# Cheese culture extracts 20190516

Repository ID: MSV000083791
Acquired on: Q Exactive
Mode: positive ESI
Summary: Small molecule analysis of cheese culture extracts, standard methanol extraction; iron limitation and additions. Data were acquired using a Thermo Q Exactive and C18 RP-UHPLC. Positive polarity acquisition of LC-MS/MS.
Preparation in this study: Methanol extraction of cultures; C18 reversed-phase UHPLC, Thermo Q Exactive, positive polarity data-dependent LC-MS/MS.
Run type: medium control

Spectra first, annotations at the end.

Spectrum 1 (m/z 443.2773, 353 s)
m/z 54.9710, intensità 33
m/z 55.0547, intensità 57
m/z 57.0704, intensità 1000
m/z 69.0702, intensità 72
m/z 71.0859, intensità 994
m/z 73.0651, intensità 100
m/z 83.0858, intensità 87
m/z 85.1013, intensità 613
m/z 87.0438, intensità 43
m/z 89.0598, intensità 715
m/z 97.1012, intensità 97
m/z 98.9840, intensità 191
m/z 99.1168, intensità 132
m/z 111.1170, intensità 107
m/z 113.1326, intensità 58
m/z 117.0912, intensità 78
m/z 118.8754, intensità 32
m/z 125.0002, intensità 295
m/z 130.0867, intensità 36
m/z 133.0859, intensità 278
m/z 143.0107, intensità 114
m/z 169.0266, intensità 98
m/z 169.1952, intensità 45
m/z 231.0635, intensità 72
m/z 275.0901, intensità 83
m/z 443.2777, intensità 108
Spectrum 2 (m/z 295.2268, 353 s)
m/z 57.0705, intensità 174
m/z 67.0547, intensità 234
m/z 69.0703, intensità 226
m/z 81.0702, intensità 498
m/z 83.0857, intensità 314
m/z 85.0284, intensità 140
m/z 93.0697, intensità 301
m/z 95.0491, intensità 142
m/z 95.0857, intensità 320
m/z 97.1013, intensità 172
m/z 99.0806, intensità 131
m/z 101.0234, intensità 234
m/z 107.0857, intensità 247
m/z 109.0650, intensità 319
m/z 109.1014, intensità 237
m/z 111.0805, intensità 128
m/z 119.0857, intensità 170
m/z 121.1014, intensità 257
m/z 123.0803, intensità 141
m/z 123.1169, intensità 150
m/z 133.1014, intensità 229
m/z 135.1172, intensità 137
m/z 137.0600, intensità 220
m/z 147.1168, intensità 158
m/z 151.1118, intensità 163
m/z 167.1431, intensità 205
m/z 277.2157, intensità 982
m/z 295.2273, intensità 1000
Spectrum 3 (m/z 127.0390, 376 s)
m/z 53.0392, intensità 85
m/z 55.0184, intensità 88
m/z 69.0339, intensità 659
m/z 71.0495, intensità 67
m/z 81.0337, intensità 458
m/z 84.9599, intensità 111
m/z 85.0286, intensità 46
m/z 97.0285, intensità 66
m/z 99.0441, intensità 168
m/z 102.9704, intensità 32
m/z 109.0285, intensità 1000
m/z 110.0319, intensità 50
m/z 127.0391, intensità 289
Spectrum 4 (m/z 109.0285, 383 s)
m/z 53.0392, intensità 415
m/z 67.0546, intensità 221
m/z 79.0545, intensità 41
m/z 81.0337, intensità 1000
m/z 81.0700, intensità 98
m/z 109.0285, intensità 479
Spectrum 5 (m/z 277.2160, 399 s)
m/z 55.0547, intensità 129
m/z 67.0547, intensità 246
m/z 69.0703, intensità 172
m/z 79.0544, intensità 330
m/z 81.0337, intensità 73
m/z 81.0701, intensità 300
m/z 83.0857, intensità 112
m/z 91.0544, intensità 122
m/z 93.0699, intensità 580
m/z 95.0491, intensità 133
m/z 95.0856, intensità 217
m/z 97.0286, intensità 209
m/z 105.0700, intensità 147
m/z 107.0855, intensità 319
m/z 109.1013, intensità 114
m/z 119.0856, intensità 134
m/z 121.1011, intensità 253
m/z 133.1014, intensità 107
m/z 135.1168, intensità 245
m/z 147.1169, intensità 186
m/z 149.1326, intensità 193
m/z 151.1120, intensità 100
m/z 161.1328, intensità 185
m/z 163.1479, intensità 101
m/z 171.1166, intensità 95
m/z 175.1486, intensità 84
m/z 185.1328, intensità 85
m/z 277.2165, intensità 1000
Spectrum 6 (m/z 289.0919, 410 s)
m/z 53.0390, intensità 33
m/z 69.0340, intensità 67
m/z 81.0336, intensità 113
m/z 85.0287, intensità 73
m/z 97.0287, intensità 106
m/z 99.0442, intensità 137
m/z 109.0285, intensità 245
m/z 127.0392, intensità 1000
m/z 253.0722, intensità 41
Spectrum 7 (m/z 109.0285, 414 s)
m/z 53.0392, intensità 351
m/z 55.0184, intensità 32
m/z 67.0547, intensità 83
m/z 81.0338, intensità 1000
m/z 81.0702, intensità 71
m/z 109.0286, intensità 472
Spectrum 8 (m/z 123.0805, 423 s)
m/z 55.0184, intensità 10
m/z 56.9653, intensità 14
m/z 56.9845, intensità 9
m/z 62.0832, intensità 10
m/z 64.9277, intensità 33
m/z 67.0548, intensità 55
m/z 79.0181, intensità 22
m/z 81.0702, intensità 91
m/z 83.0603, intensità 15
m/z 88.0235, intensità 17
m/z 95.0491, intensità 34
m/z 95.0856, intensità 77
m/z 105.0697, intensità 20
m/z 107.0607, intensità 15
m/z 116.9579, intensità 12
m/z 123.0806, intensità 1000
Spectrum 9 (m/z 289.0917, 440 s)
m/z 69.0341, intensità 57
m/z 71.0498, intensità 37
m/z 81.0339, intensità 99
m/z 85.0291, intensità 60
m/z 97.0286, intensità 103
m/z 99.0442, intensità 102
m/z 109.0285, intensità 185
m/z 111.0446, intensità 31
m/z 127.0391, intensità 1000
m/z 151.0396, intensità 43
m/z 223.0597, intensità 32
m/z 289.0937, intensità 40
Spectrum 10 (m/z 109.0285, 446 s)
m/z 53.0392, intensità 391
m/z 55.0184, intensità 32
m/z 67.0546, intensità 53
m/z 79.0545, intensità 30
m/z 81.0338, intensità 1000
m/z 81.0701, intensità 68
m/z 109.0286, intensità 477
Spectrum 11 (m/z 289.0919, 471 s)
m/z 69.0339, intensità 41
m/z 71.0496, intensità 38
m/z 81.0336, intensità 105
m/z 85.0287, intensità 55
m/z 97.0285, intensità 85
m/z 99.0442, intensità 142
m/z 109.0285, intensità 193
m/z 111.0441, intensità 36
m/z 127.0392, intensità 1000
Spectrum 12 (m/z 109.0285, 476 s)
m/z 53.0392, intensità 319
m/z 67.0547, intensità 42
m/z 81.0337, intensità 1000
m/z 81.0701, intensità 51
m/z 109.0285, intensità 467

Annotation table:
1 (443.2773): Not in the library, but it fragments like 3,6,9,12-Tetraoxatetracosan-1-ol (CCCCCCCCCCCCOCCOCCOCCOCCO) offset by +79.9663 = +HO3P. (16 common, 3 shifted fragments) Likely C20H43O8P, observed as [M+H]+. Suggests phosphate added. Treat the relationship as a lead only.
Annotated peaks: 443.2777: C20H44O8P+ precursor | 275.0901: C8H20O8P+ | 231.0635: C6H16O7P+ | 169.1952: C12H25+ | 169.0266: C4H10O5P+ | 133.0859: C6H13O3+ | 125.0002: C2H6O4P+ | 117.0912: C6H13O2+ | 113.1326: C8H17+ | 111.1170: C8H15+ | 99.1168: C7H15+ | 97.1012: C7H13+ | 89.0598: C4H9O2+ | 87.0438: C4H7O2+ | 85.1013: C6H13+ | 83.0858: C6H11+ | 73.0651: C4H9O+ | 71.0859: C5H11+ | 69.0702: C5H9+ | 57.0704: C4H9+ | 55.0547: C4H7+
2 (295.2268): The ion is C18H31O3+.
Annotated peaks: 295.2273: C18H31O3+ precursor | 277.2157: C18H29O2+ loss of H2O | 167.1431: C11H19O+ | 151.1118: C10H15O+ | 147.1168: C11H15+ | 137.0600: C8H9O2+ | 135.1172: C10H15+ | 133.1014: C10H13+ | 123.1169: C9H15+ | 123.0803: C8H11O+ | 121.1014: C9H13+ | 119.0857: C9H11+ | 111.0805: C7H11O+ | 109.1014: C8H13+ | 109.0650: C7H9O+ | 107.0857: C8H11+ | 101.0234: C4H5O3+ | 99.0806: C6H11O+ | 97.1013: C7H13+ | 95.0857: C7H11+ | 95.0491: C6H7O+ | 93.0697: C7H9+ | 85.0284: C4H5O2+ | 83.0857: C6H11+ | 81.0702: C6H9+ | 69.0703: C5H9+ | 67.0547: C5H7+ | 57.0705: C4H9+
3 (127.0390): The ion is C6H7O3+.
Annotated peaks: 127.0391: C6H7O3+ precursor | 109.0285: C6H5O2+ loss of H2O | 99.0441: C5H7O2+ loss of CO | 97.0285: C5H5O2+ loss of CH2O | 85.0286: C4H5O2+ loss of C2H2O | 81.0337: C5H5O+ loss of CH2O2 | 71.0495: C4H7O+ loss of C2O2 | 69.0339: C4H5O+ loss of C2H2O2 | 55.0184: C3H3O+ loss of C3H4O2 | 53.0392: C4H5+ loss of C2H2O3
4 (109.0285): The ion is C6H5O2+.
Annotated peaks: 109.0285: C6H5O2+ precursor | 81.0337: C5H5O+ loss of CO | 53.0392: C4H5+ loss of C2O2
Possible structures (probability): 1,4-benzoquinone, O=C1C=CC(=O)C=C1 as [M+H]+ 0.27 | 5-Hydroxymethyl-2-furancarboxaldehyde, O=Cc1ccc(CO)o1 as [M+H-H2O]+ 0.10 | 1,2-Benzoquinone, O=C1C=CC=CC1=O as [M+H]+ 0.06 | something else 0.57
5 (277.2160): The ion is C18H29O2+.
Annotated peaks: 277.2165: C18H29O2+ precursor | 175.1486: C13H19+ | 163.1479: C12H19+ | 161.1328: C12H17+ | 151.1120: C10H15O+ | 149.1326: C11H17+ | 147.1169: C11H15+ | 135.1168: C10H15+ | 133.1014: C10H13+ | 121.1011: C9H13+ | 119.0856: C9H11+ | 109.1013: C8H13+ | 107.0855: C8H11+ | 105.0700: C8H9+ | 97.0286: C5H5O2+ | 95.0856: C7H11+ | 95.0491: C6H7O+ | 93.0699: C7H9+ | 91.0544: C7H7+ | 83.0857: C6H11+ | 81.0701: C6H9+ | 81.0337: C5H5O+ | 79.0544: C6H7+ | 69.0703: C5H9+ | 67.0547: C5H7+ | 55.0547: C4H7+
6 (289.0919): The ion is C12H17O8+.
Annotated peaks: 127.0392: C6H7O3+ | 109.0285: C6H5O2+ | 99.0442: C5H7O2+ | 97.0287: C5H5O2+ | 85.0287: C4H5O2+ | 81.0336: C5H5O+ | 69.0340: C4H5O+
7 (109.0285): The ion is C6H5O2+.
Annotated peaks: 109.0286: C6H5O2+ precursor | 81.0338: C5H5O+ loss of CO | 53.0392: C4H5+ loss of C2O2
Possible structures (probability): 1,4-benzoquinone, O=C1C=CC(=O)C=C1 as [M+H]+ 0.27 | 5-Hydroxymethyl-2-furancarboxaldehyde, O=Cc1ccc(CO)o1 as [M+H-H2O]+ 0.10 | 1,2-Benzoquinone, O=C1C=CC=CC1=O as [M+H]+ 0.06 | something else 0.57
8 (123.0805): The ion is C8H11O+.
Annotated peaks: 123.0806: C8H11O+ precursor | 105.0697: C8H9+ loss of H2O | 95.0856: C7H11+ loss of CO | 95.0491: C6H7O+ loss of C2H4 | 81.0702: C6H9+ loss of C2H2O | 79.0181: C5H3O+ loss of C3H8 | 67.0548: C5H7+ loss of C3H4O | 55.0184: C3H3O+ loss of C5H8
9 (289.0917): The ion is C12H17O8+.
Annotated peaks: 289.0937: C12H17O8+ precursor | 151.0396: C8H7O3+ | 127.0391: C6H7O3+ | 109.0285: C6H5O2+ | 99.0442: C5H7O2+ | 97.0286: C5H5O2+ | 85.0291: C4H5O2+ | 81.0339: C5H5O+ | 69.0341: C4H5O+
10 (109.0285): The ion is C6H5O2+.
Annotated peaks: 109.0286: C6H5O2+ precursor | 81.0338: C5H5O+ loss of CO | 53.0392: C4H5+ loss of C2O2
11 (289.0919): The ion is C12H17O8+.
Annotated peaks: 127.0392: C6H7O3+ | 109.0285: C6H5O2+ | 99.0442: C5H7O2+ | 97.0285: C5H5O2+ | 85.0287: C4H5O2+ | 81.0336: C5H5O+ | 69.0339: C4H5O+
12 (109.0285): The ion is C6H5O2+.
Annotated peaks: 109.0285: C6H5O2+ precursor | 81.0337: C5H5O+ loss of CO | 53.0392: C4H5+ loss of C2O2
